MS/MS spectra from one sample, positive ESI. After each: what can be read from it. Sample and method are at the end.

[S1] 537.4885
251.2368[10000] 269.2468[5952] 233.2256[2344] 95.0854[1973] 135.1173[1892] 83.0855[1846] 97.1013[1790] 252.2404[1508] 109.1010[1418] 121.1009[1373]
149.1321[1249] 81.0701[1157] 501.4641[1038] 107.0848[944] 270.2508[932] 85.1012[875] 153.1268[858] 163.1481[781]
Composition C34H65O4+; not identified further. Class: Fatty Acyls. It comes off at 16.3 min.
Annotated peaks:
501.4641 C34H61O2+ (loss of 2 H2O)
269.2468 C17H33O2+
251.2368 C17H31O+
233.2256 C17H29+
163.1481 C12H19+
153.1268 C10H17O+
149.1321 C11H17+
135.1173 C10H15+
121.1009 C9H13+
109.1010 C8H13+
107.0848 C8H11+
97.1013 C7H13+
95.0854 C7H11+
85.1012 C6H13+
83.0855 C6H11+
81.0701 C6H9+

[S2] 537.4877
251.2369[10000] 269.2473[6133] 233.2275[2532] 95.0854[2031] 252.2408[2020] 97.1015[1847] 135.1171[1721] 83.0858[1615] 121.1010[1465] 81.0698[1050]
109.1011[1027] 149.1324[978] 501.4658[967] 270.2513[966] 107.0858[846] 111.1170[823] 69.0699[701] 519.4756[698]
Composition C34H65O4+; not identified further. Class: Fatty Acyls. It comes off at 16.4 min.
Annotated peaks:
519.4756 C34H63O3+ (loss of H2O)
501.4658 C34H61O2+ (loss of 2 H2O)
269.2473 C17H33O2+
251.2369 C17H31O+
149.1324 C11H17+
135.1171 C10H15+
121.1010 C9H13+
111.1170 C8H15+
109.1011 C8H13+
107.0858 C8H11+
97.1015 C7H13+
95.0854 C7H11+
83.0858 C6H11+
81.0698 C6H9+
69.0699 C5H9+

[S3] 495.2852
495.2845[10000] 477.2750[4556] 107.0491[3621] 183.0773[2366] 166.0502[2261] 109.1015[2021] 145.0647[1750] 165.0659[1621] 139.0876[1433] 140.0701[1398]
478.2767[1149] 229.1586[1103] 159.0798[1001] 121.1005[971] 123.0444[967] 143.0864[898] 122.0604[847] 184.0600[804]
Likely formula C29H38N2O5 ([M+H]+, ion C29H39N2O5+). It comes off at 16.4 min.
Annotated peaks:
495.2845 C29H39N2O5+ (precursor)
477.2750 C29H37N2O4+ (loss of H2O)
229.1586 C16H21O+
184.0600 C8H10NO4+
166.0502 C8H8NO3+
165.0659 C8H9N2O2+
159.0798 C11H11O+
145.0647 C10H9O+
140.0701 C7H10NO2+
123.0444 C7H7O2+
122.0604 C7H8NO+
121.1005 C9H13+
109.1015 C8H13+
107.0491 C7H7O+
Possible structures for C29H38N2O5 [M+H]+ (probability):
Ikarugamycin epoxide, CCC1C(C)CC2C3CC4C=CC(O)=C5C(=O)NC(CCCNC(=O)C=CCC4C3C3OC3C12)C5=O 13%
Xanthobaccin C, CCC1CC2CC3C4CC=CC(=O)NCCCC5NC(=O)C(=C5O)C(=O)C=CC4CC(=O)C3C2C1C 13%
something else 74%

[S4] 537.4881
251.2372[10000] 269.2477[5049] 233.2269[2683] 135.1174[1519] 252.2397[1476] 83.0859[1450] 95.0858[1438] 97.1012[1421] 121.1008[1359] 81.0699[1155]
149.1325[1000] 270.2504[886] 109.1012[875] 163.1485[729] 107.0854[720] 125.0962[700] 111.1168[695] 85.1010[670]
Composition C34H65O4+; not identified further. Class: Fatty Acyls. It comes off at 16.6 min.
Annotated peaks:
269.2477 C17H33O2+
251.2372 C17H31O+
233.2269 C17H29+
163.1485 C12H19+
149.1325 C11H17+
135.1174 C10H15+
125.0962 C8H13O+
121.1008 C9H13+
111.1168 C8H15+
109.1012 C8H13+
107.0854 C8H11+
97.1012 C7H13+
95.0858 C7H11+
85.1010 C6H13+
83.0859 C6H11+
81.0699 C6H9+

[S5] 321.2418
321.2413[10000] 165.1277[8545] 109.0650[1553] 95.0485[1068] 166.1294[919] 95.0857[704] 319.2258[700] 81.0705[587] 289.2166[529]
Composition C20H33O3+; not identified further. It comes off at 16.6 min.
Annotated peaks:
321.2413 C20H33O3+ (precursor)
289.2166 C19H29O2+ (loss of CH4O)
165.1277 C11H17O+ (loss of C9H16O2)
109.0650 C7H9O+
95.0857 C7H11+
95.0485 C6H7O+
81.0705 C6H9+

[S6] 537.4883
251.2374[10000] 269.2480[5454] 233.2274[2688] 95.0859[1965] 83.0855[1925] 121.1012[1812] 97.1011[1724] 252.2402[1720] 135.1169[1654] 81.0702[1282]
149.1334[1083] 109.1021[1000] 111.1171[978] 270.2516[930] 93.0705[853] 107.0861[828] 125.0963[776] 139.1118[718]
Composition C34H65O4+; not identified further. Class: Fatty Acyls. It comes off at 16.6 min.
Annotated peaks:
269.2480 C17H33O2+
251.2374 C17H31O+
139.1118 C9H15O+
135.1169 C10H15+
125.0963 C8H13O+
121.1012 C9H13+
111.1171 C8H15+
107.0861 C8H11+
97.1011 C7H13+
95.0859 C7H11+
93.0705 C7H9+
83.0855 C6H11+
81.0702 C6H9+

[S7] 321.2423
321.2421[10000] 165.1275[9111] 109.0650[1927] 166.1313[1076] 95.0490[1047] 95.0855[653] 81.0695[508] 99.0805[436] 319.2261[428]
Composition C20H33O3+; not identified further. It comes off at 16.6 min.
Annotated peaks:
321.2421 C20H33O3+ (precursor)
165.1275 C11H17O+ (loss of C9H16O2)
109.0650 C7H9O+
99.0805 C6H11O+
95.0855 C7H11+
95.0490 C6H7O+
81.0695 C6H9+

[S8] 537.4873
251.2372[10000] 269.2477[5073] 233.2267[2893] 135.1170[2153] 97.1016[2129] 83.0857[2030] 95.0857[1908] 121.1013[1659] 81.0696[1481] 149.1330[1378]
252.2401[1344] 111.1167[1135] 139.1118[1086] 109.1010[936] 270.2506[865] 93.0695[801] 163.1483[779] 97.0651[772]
Composition C34H65O4+; not identified further. Class: Fatty Acyls. It comes off at 16.6 min.
Annotated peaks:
269.2477 C17H33O2+
251.2372 C17H31O+
233.2267 C17H29+
163.1483 C12H19+
149.1330 C11H17+
139.1118 C9H15O+
135.1170 C10H15+
121.1013 C9H13+
111.1167 C8H15+
109.1010 C8H13+
97.1016 C7H13+
97.0651 C6H9O+
95.0857 C7H11+
93.0695 C7H9+
83.0857 C6H11+
81.0696 C6H9+

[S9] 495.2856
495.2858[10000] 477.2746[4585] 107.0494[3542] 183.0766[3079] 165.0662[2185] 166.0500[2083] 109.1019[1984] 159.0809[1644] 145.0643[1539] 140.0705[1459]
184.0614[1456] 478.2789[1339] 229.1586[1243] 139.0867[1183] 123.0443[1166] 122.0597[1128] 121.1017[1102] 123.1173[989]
Likely formula C29H38N2O5 ([M+H]+, ion C29H39N2O5+). It comes off at 16.7 min.
Annotated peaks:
495.2858 C29H39N2O5+ (precursor)
477.2746 C29H37N2O4+ (loss of H2O)
229.1586 C16H21O+
183.0766 C8H11N2O3+
166.0500 C8H8NO3+
165.0662 C8H9N2O2+
159.0809 C11H11O+
145.0643 C10H9O+
140.0705 C7H10NO2+
139.0867 C7H11N2O+
123.1173 C9H15+
123.0443 C7H7O2+
122.0597 C7H8NO+
121.1017 C9H13+
109.1019 C8H13+
107.0494 C7H7O+
Possible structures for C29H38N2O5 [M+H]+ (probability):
Ikarugamycin epoxide, CCC1C(C)CC2C3CC4C=CC(O)=C5C(=O)NC(CCCNC(=O)C=CCC4C3C3OC3C12)C5=O 13%
Xanthobaccin C, CCC1CC2CC3C4CC=CC(=O)NCCCC5NC(=O)C(=C5O)C(=O)C=CC4CC(=O)C3C2C1C 13%
something else 74%

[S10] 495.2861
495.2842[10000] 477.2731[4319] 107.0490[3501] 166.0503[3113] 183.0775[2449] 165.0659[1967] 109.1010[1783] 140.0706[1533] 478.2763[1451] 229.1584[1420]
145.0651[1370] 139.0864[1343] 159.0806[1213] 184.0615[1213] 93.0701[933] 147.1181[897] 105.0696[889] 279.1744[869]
Likely formula C29H38N2O5 ([M+H]+, ion C29H39N2O5+). It comes off at 16.7 min.
Annotated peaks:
495.2842 C29H39N2O5+ (precursor)
477.2731 C29H37N2O4+ (loss of H2O)
279.1744 C20H23O+
229.1584 C16H21O+
166.0503 C8H8NO3+
165.0659 C8H9N2O2+
159.0806 C11H11O+
145.0651 C10H9O+
140.0706 C7H10NO2+
139.0864 C7H11N2O+
109.1010 C8H13+
107.0490 C7H7O+
105.0696 C8H9+
93.0701 C7H9+
Possible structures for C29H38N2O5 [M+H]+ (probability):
Ikarugamycin epoxide, CCC1C(C)CC2C3CC4C=CC(O)=C5C(=O)NC(CCCNC(=O)C=CCC4C3C3OC3C12)C5=O 13%
Xanthobaccin C, CCC1CC2CC3C4CC=CC(=O)NCCCC5NC(=O)C(=C5O)C(=O)C=CC4CC(=O)C3C2C1C 13%
something else 74%

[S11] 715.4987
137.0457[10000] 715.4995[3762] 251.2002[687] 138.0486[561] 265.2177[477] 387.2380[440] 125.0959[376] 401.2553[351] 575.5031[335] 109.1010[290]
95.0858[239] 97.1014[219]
Not annotated. It comes off at 16.7 min.

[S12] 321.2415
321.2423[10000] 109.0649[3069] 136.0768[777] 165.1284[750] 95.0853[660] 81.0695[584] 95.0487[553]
Composition C20H33O3+; not identified further. It comes off at 16.9 min.
Annotated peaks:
321.2423 C20H33O3+ (precursor)
109.0649 C7H9O+
95.0853 C7H11+
95.0487 C6H7O+
81.0695 C6H9+
Possible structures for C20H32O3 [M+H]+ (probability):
CC1(C(=O)O)CCCC2(C)C3CCC4CC3(CCC12)CC4CO 8%
CC1(O)CC23CCC4C(C)(C(=O)O)CCCC4(C)C2CCC1C3 4%
something else 88%

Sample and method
Sample origin: Pseudoalteromonas
MS platform: impact II
Study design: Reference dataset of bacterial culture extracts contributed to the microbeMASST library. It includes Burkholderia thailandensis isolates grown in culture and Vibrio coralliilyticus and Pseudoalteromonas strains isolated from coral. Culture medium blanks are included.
Run details: material: bacterial culture from coral isolate; extract: fresh (wet) material
